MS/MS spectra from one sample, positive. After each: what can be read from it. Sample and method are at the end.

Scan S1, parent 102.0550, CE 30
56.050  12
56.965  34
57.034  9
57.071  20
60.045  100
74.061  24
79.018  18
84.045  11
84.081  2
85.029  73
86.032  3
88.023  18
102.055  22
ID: Ion formula C4H8NO2+; adduct and structure open. Confidence 0.99. tR 532 s.
Peak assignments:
102.055 = C4H8NO2+ precursor
85.029 = C4H5O2+ (NH3 lost)
84.045 = C4H6NO+ (H2O lost)
74.061 = C3H8NO+ (CO lost)
60.045 = C2H6NO+ (C2H2O lost)
57.034 = C3H5O+ (CH3NO lost)
56.050 = C3H6N+ (CH2O2 lost)

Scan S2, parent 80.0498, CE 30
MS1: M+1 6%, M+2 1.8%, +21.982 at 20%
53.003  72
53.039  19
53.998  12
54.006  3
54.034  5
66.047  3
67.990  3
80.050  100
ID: Not annotated. tR 538 s.

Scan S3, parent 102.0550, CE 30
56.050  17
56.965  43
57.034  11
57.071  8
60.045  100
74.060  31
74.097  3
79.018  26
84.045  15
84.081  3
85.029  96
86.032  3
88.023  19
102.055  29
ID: Ion formula C4H8NO2+; adduct and structure open. Confidence 0.99. tR 538 s.
Peak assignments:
102.055 = C4H8NO2+ precursor
85.029 = C4H5O2+ (NH3 lost)
84.045 = C4H6NO+ (H2O lost)
74.060 = C3H8NO+ (CO lost)
60.045 = C2H6NO+ (C2H2O lost)
57.034 = C3H5O+ (CH3NO lost)
56.050 = C3H6N+ (CH2O2 lost)

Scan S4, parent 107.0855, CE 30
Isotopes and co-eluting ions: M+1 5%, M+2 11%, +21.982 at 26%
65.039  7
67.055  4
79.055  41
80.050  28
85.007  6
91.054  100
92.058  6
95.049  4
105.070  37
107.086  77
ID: Ion formula C8H11+; adduct and structure open. Confidence 1.00. tR 534 s.
Possible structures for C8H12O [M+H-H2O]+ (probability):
2,5-dimethylcyclohexa-2,4-dien-1-ol, CC1=CC=C(C)C(O)C1, p=0.07
1,5-dimethylcyclohexa-2,4-dien-1-ol, CC1=CC=CC(C)(O)C1, p=0.06
1,4-dimethylcyclohexa-2,4-dien-1-ol, CC1=CCC(C)(O)C=C1, p=0.05
something else, p=0.82
Peak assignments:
107.086 = C8H11+ precursor
91.054 = C7H7+ (CH4 lost)
79.055 = C6H7+ (C2H4 lost)
67.055 = C5H7+ (C3H4 lost)
65.039 = C5H5+ (C3H6 lost)

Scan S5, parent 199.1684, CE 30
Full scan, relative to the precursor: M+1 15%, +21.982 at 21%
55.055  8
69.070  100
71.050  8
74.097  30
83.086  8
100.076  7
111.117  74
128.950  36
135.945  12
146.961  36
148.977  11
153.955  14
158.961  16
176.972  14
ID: Likely formula C12H22O2 ([M+H]+, ion C12H23O2+). Confidence 0.93. tR 533 s.
Peak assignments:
111.117 = C8H15+ (C4H8O2 lost)
83.086 = C6H11+ (C6H12O2 lost)
71.050 = C4H7O+ (C8H16O lost)
69.070 = C5H9+ (C7H14O2 lost)
55.055 = C4H7+ (C8H16O2 lost)

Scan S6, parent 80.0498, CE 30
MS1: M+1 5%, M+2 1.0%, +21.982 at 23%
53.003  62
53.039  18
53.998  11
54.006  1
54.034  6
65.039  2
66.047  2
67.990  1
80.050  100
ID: No confident match or formula. tR 533 s.

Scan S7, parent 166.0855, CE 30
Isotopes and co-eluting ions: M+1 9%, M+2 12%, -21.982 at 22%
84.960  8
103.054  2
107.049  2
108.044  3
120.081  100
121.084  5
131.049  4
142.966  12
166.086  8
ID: Ion formula C9H12NO2+; adduct and structure open. Likely class: Carboxylic acids and derivatives. Confidence 1.00. tR 537 s.
Peak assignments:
166.086 = C9H12NO2+ precursor
120.081 = C8H10N+ (CH2O2 lost)

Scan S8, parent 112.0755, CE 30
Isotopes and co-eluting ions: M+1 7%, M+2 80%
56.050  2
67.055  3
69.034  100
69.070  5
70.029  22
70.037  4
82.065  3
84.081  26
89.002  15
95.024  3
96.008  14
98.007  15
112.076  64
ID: Likely formula C6H9NO ([M+H]+, ion C6H10NO+). Confidence 0.83. tR 537 s.
Possible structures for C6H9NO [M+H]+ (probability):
N-Vinyl-2-pyrrolidone, C=CN1CCCC1=O, p=0.43
1-(aziridin-1-yl)-2-methylprop-2-en-1-one, C=C(C)C(=O)N1CC1, p=0.04
1-(aziridin-1-yl)but-2-en-1-one, CC=CC(=O)N1CC1, p=0.04
aziridin-1-yl(cyclopropyl)methanone, O=C(C1CC1)N1CC1, p=0.03
N-ethylidene-2-methylprop-2-enamide, C=C(C)C(=O)N=CC, p=0.03
something else, p=0.43
Peak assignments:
112.076 = C6H10NO+ precursor
84.081 = C5H10N+ (CO lost)
70.029 = C3H4NO+ (C3H6 lost)
69.070 = C5H9+ (HNCO lost)
69.034 = C4H5O+ (C2H5N lost)

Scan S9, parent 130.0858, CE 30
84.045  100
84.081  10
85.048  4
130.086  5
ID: Ion formula C6H12NO2+; adduct and structure open. Confidence 1.00. tR 534 s.
Peak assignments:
130.086 = C6H12NO2+ precursor
84.081 = C5H10N+ (CH2O2 lost)
84.045 = C4H6NO+ (C2H6O lost)

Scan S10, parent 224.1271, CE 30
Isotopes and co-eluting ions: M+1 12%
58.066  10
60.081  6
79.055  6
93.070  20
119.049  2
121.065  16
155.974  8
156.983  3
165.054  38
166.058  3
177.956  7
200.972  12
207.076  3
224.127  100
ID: Ion formula C12H18NO3+; adduct and structure open. Confidence 1.00. tR 535 s.
Peak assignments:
224.127 = C12H18NO3+ precursor
165.054 = C9H9O3+ (C3H9N lost)
121.065 = C8H9O+ (C4H9NO2 lost)
119.049 = C8H7O+ (C4H11NO2 lost)
93.070 = C7H9+ (C5H9NO3 lost)
79.055 = C6H7+ (C6H11NO3 lost)
60.081 = C3H10N+ (C9H8O3 lost)
58.066 = C3H8N+ (C9H10O3 lost)

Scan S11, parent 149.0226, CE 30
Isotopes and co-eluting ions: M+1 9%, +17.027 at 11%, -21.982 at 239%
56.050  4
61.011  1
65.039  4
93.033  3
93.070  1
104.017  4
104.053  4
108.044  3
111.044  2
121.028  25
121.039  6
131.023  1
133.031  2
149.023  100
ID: Ion formula C8H5O3+; adduct and structure open. Confidence 1.00. tR 540 s.
Peak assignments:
149.023 = C8H5O3+ precursor
121.028 = C7H5O2+ (CO lost)
93.033 = C6H5O+ (C2O2 lost)
65.039 = C5H5+ (C3O3 lost)

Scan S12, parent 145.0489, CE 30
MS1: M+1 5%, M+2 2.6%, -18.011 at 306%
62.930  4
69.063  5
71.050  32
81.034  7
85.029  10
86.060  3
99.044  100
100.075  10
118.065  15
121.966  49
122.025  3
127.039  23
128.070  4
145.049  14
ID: Ion formula C6H9O4+; adduct and structure open. Confidence 1.00. tR 540 s.
Peak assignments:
145.049 = C6H9O4+ precursor
127.039 = C6H7O3+ (H2O lost)
99.044 = C5H7O2+ (CH2O2 lost)
85.029 = C4H5O2+ (C2H4O2 lost)
81.034 = C5H5O+ (CH2O2 + H2O lost)
71.050 = C4H7O+ (C2H2O3 lost)

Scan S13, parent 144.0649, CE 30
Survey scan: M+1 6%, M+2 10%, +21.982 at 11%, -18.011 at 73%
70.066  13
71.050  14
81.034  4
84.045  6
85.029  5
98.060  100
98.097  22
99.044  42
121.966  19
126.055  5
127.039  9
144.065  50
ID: Ion formula C6H10NO3+; adduct and structure open. Confidence 1.00. tR 536 s.
Peak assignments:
144.065 = C6H10NO3+ precursor
127.039 = C6H7O3+ (NH3 lost)
126.055 = C6H8NO2+ (H2O lost)
99.044 = C5H7O2+ (CH3NO lost)
98.060 = C5H8NO+ (CH2O2 lost)
85.029 = C4H5O2+ (C2H5NO lost)
84.045 = C4H6NO+ (C2H4O2 lost)
81.034 = C5H5O+ (CH5NO2 lost)
71.050 = C4H7O+ (C2H3NO2 lost)
70.066 = C4H8N+ (C2H2O3 lost)

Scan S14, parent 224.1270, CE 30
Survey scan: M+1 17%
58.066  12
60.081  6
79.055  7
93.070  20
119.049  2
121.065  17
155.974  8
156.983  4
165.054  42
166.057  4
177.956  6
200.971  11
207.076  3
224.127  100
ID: Ion formula C12H18NO3+; adduct and structure open. Confidence 1.00. tR 541 s.
Peak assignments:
224.127 = C12H18NO3+ precursor
165.054 = C9H9O3+ (C3H9N lost)
121.065 = C8H9O+ (C4H9NO2 lost)
119.049 = C8H7O+ (C4H11NO2 lost)
93.070 = C7H9+ (C5H9NO3 lost)
79.055 = C6H7+ (C6H11NO3 lost)
60.081 = C3H10N+ (C9H8O3 lost)
58.066 = C3H8N+ (C9H10O3 lost)

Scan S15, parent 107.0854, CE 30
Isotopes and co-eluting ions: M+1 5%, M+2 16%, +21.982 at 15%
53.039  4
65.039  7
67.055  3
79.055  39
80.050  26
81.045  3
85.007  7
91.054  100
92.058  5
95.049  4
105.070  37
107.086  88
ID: Ion formula C8H11+; adduct and structure open. Confidence 1.00. tR 540 s.
Possible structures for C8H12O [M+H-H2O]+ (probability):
2,5-dimethylcyclohexa-2,4-dien-1-ol, CC1=CC=C(C)C(O)C1, p=0.07
1,5-dimethylcyclohexa-2,4-dien-1-ol, CC1=CC=CC(C)(O)C1, p=0.06
1,4-dimethylcyclohexa-2,4-dien-1-ol, CC1=CCC(C)(O)C=C1, p=0.05
something else, p=0.82
Peak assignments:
107.086 = C8H11+ precursor
91.054 = C7H7+ (CH4 lost)
79.055 = C6H7+ (C2H4 lost)
65.039 = C5H5+ (C3H6 lost)

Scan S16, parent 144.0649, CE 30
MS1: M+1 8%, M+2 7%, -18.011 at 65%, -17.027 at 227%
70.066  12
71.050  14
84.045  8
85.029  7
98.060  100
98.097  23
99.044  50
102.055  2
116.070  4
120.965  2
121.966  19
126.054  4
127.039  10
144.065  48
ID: Ion formula C6H10NO3+; adduct and structure open. Confidence 1.00. tR 542 s.
Peak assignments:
144.065 = C6H10NO3+ precursor
127.039 = C6H7O3+ (NH3 lost)
99.044 = C5H7O2+ (CH3NO lost)
98.060 = C5H8NO+ (CH2O2 lost)
85.029 = C4H5O2+ (C2H5NO lost)
84.045 = C4H6NO+ (C2H4O2 lost)
71.050 = C4H7O+ (C2H3NO2 lost)
70.066 = C4H8N+ (C2H2O3 lost)

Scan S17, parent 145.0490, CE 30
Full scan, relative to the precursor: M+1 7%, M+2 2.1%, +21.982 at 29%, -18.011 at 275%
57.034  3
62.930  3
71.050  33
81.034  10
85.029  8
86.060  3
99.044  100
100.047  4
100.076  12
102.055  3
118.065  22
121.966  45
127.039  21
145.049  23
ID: Ion formula C6H9O4+; adduct and structure open. Confidence 1.00. tR 534 s.
Peak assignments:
145.049 = C6H9O4+ precursor
127.039 = C6H7O3+ (H2O lost)
99.044 = C5H7O2+ (CH2O2 lost)
85.029 = C4H5O2+ (C2H4O2 lost)
81.034 = C5H5O+ (CH2O2 + H2O lost)
71.050 = C4H7O+ (C2H2O3 lost)

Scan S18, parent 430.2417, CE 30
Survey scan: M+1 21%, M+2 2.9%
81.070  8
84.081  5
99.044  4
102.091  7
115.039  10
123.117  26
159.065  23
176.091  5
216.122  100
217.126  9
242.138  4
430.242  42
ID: Ion formula C21H36NO8+; adduct and structure open. Likely class: Carboxylic acids and derivatives. Confidence 0.99. tR 533 s.
Peak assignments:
430.242 = C21H36NO8+ precursor
242.138 = C12H20NO4+ (C9H16O4 lost)
216.122 = C10H18NO4+
176.091 = C7H14NO4+
159.065 = C7H11O4+
123.117 = C9H15+
115.039 = C5H7O3+
102.091 = C5H12NO+
84.081 = C5H10N+
81.070 = C6H9+

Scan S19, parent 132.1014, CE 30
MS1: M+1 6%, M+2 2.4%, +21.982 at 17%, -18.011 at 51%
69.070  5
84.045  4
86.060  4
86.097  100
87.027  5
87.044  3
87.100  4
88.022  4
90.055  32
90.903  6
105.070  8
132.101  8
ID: Ion formula C6H14NO2+; adduct and structure open. Likely class: Carboxylic acids and derivatives. Confidence 1.00. tR 537 s.
Peak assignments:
132.101 = C6H14NO2+ precursor
90.055 = C3H8NO2+ (C3H6 lost)
86.097 = C5H12N+ (CH2O2 lost)
86.060 = C4H8NO+ (C2H6O lost)
69.070 = C5H9+ (CH5NO2 lost)

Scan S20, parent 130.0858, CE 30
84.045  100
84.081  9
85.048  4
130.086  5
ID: Ion formula C6H12NO2+; adduct and structure open. Confidence 1.00. tR 541 s.
Peak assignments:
130.086 = C6H12NO2+ precursor
84.081 = C5H10N+ (CH2O2 lost)
84.045 = C4H6NO+ (C2H6O lost)

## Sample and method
Species: Homo sapiens
Strain: RKO
Time: 72 h pyruvate deprivation
Material: colorectal cancer cells
Treatment: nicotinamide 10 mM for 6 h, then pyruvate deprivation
Method: positive mode, HSS T3 reversed phase
Run details: genotype: wild-type
Project: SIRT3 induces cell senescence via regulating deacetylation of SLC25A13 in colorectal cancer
